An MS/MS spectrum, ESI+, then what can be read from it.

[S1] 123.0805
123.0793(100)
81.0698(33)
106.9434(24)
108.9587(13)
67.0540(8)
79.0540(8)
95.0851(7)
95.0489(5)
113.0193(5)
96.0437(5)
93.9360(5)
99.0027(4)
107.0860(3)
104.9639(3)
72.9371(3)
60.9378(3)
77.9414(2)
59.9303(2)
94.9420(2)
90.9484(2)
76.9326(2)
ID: Likely formula C8H10O ([M+H]+, ion C8H11O+). Estimated probability 0.92. Elutes at 8.7 min.
Structure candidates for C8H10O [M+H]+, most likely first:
  4-Ethylphenol, CCc1ccc(O)cc1: 45%
  2-Ethylphenol, CCc1ccccc1O: 6%
  2-Phenylethanol, OCCc1ccccc1: 4%
  something else: 45%
Peaks:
  123.0793 C8H11O+ (precursor)
  95.0851 C7H11+
  95.0489 C6H7O+
  81.0698 C6H9+
  79.0540 C6H7+
  67.0540 C5H7+

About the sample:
Species: Mus musculus
Instrument: Q Exactive HF
Material: pancreatic islets
Project: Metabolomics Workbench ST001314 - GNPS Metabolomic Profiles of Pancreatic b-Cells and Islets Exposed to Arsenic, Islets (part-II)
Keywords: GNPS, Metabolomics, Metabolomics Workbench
